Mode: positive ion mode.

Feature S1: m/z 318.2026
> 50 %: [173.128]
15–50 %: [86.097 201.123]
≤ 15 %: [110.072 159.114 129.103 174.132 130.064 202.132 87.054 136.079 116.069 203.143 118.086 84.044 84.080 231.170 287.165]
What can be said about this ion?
Ion C14H28N3O5+, likely [M+H]+ of C14H27N3O5; structure open. Likely class: Carboxylic acids and derivatives. Estimated probability 0.97. Eluted at 2.0 min.
Chance of each structure for C14H27N3O5 [M+H]+: Ser-Leu-Val, CC(C)CC(NC(=O)C(N)CO)C(=O)NC(C(=O)O)C(C)C: 19% | Ser-Ile-Val, CCC(C)C(NC(=O)C(N)CO)C(=O)NC(C(=O)O)C(C)C: 11% | other: 70%
Fragment ions: 84.044 C4H6NO+ | 84.080 C5H10N+ | 86.097 C5H12N+ | 110.072 C5H8N3+ | 118.086 C5H12NO2+ | 129.103 C6H13N2O+ | 130.064 C9H8N+ | 159.114 C7H15N2O2+ | 173.128 C8H17N2O2+ | 201.123 C9H17N2O3+ | 231.170 C11H23N2O3+ loss of C3H5NO2

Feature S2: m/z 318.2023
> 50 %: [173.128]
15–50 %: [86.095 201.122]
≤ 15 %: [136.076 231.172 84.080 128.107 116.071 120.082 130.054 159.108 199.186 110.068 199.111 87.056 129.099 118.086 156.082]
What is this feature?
Ion C14H28N3O5+, likely [M+H]+ of C14H27N3O5; structure open. Likely class: Carboxylic acids and derivatives. Estimated probability 0.97. Eluted at 2.1 min.
Chance of each structure for C14H27N3O5 [M+H]+: Ser-Leu-Val, CC(C)CC(NC(=O)C(N)CO)C(=O)NC(C(=O)O)C(C)C: 19% | Ser-Ile-Val, CCC(C)C(NC(=O)C(N)CO)C(=O)NC(C(=O)O)C(C)C: 11% | other: 70%
Fragment ions: 84.080 C5H10N+ | 86.095 C5H12N+ | 87.056 C3H7N2O+ | 116.071 C5H10NO2+ | 118.086 C5H12NO2+ | 120.082 C8H10N+ | 128.107 C7H14NO+ | 136.076 C8H10NO+ | 173.128 C8H17N2O2+ | 201.122 C9H17N2O3+ | 231.172 C11H23N2O3+ loss of C3H5NO2

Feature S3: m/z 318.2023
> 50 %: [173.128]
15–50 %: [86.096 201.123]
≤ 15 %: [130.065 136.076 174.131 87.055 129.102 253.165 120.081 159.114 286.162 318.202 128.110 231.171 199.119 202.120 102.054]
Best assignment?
Ion C14H28N3O5+, likely [M+H]+ of C14H27N3O5; structure open. Likely class: Carboxylic acids and derivatives. Estimated probability 0.97. Eluted at 2.1 min.
Chance of each structure for C14H27N3O5 [M+H]+: Ser-Leu-Val, CC(C)CC(NC(=O)C(N)CO)C(=O)NC(C(=O)O)C(C)C: 19% | Ser-Ile-Val, CCC(C)C(NC(=O)C(N)CO)C(=O)NC(C(=O)O)C(C)C: 11% | other: 70%
Fragment ions: 86.096 C5H12N+ | 87.055 C3H7N2O+ | 129.102 C6H13N2O+ | 130.065 C9H8N+ | 136.076 C8H10NO+ | 173.128 C8H17N2O2+ | 201.123 C9H17N2O3+ | 318.202 precursor

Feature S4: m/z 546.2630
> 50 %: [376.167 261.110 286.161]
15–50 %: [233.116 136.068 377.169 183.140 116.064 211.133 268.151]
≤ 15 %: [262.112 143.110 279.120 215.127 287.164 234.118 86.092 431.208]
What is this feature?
No annotation. Eluted at 2.4 min.

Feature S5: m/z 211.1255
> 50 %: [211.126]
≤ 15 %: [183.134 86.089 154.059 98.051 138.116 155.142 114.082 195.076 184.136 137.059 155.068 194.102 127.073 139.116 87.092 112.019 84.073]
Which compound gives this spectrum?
Unknown. Eluted at 2.4 min.

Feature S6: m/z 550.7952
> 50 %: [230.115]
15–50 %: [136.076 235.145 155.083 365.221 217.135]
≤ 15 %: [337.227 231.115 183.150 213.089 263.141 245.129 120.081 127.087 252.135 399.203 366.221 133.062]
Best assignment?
Not annotated. Eluted at 2.7 min.

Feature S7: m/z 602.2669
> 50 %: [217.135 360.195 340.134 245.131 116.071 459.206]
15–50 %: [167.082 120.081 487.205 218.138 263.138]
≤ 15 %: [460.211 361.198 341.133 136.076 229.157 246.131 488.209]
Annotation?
Ion C29H40N5O7S+, likely [M+H]+ of C29H39N5O7S; structure open. Likely class: Polypeptides. Estimated probability 0.99. Eluted at 2.8 min.
Chance of each structure for C29H39N5O7S [M+H]+: CSCCC(NC(=O)C1CCC(=O)N1)C(=O)N1CCCC1C(=O)NC(Cc1ccccc1)C(=O)N1CCCC1C(=O)O (in silico): 21% | other: 79%
Fragment ions: 116.071 C5H10NO2+ | 120.081 C8H10N+ | 136.076 C8H10NO+ | 167.082 C8H11N2O2+ | 246.131 C15H20NS+ | 263.138 C14H19N2O3+

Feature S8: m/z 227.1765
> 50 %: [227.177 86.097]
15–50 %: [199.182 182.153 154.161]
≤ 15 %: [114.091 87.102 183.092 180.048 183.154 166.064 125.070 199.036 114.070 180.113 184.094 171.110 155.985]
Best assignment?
Ion C12H23N2O2+, likely [M+H]+ of C12H22N2O2; structure open. Likely class: Carboxylic acids and derivatives. Estimated probability 0.95. Eluted at 2.8 min.
Chance of each structure for C12H22N2O2 [M+H]+: Cyclo(L-leucyl-leucyl), CC(C)CC1NC(=O)C(CC(C)C)NC1=O: 51% | Cyclo-(Leu-Ile), CCC(C)C1N=C(O)C(CC(C)C)N=C1O: 4% | other: 45%
Fragment ions: 86.097 C5H12N+ | 114.091 C6H12NO+ | 125.070 C6H9N2O+ | 154.161 C10H20N+ loss of C2H3NO2 | 182.153 C11H20NO+ loss of CH3NO | 199.182 C11H23N2O+ loss of CO | 227.177 precursor

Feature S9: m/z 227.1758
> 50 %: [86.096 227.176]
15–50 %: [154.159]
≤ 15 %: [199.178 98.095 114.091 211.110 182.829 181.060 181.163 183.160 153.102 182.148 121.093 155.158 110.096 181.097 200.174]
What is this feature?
Ion C12H23N2O2+, likely [M+H]+ of C12H22N2O2; structure open. Likely class: Carboxylic acids and derivatives. Estimated probability 0.93. Eluted at 2.9 min.
Chance of each structure for C12H22N2O2 [M+H]+: Cyclo(L-leucyl-leucyl), CC(C)CC1NC(=O)C(CC(C)C)NC1=O: 51% | Cyclo-(Leu-Ile), CCC(C)C1N=C(O)C(CC(C)C)N=C1O: 4% | other: 45%
Fragment ions: 86.096 C5H12N+ | 98.095 C6H12N+ | 110.096 C7H12N+ | 114.091 C6H12NO+ | 153.102 C8H13N2O+ loss of C4H10O | 154.159 C10H20N+ loss of C2H3NO2 | 199.178 C11H23N2O+ loss of CO | 227.176 precursor

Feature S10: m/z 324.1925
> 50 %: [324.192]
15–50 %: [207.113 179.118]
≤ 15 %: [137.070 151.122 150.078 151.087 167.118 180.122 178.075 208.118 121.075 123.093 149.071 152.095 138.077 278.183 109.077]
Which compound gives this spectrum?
Ion C16H26N3O4+, likely [M+H]+ of C16H25N3O4; structure open. Likely class: Carboxylic acids and derivatives. Estimated probability 0.99. Eluted at 3.0 min.
Fragment ions: 121.075 C7H9N2+ | 123.093 C7H11N2+ | 137.070 C7H9N2O+ | 138.077 C4H12NO4+ | 149.071 C8H9N2O+ | 151.087 C8H11N2O+ | 151.122 C9H15N2+ | 167.118 C9H15N2O+ | 179.118 C10H15N2O+ | 207.113 C11H15N2O2+ | 324.192 precursor

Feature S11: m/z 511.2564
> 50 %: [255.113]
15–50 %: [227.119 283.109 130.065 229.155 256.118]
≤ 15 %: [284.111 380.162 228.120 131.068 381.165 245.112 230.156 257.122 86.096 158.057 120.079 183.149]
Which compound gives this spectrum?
Ion C27H35N4O6+, likely [M+H]+ of C27H34N4O6; structure open. Estimated probability 0.96. Eluted at 3.0 min.
Fragment ions: 130.065 C9H8N+ | 227.119 C14H15N2O+ | 229.155 C11H21N2O3+ | 255.113 C15H15N2O2+ | 283.109 C16H15N2O3+

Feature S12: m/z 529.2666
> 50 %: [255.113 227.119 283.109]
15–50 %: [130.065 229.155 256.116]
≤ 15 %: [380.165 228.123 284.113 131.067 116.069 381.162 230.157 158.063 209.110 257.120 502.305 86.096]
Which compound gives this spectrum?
Composition C27H37N4O7+; not identified further. Another ion of the same compound would help confirm this. Estimated probability 0.92. Eluted at 3.0 min.
Fragment ions: 130.065 C9H8N+ | 227.119 C14H15N2O+ | 229.155 C11H21N2O3+ | 255.113 C15H15N2O2+ | 283.109 C16H15N2O3+ | 380.165 C26H22NO2+

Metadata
Source given for the study: Escherichia coli
Instrument: maXis 4G
Medium: tryptic soy broth
Extract: solid-phase extraction, methanol eluate
Material: culture supernatant
Study: AMG Bloom Attack
Accession: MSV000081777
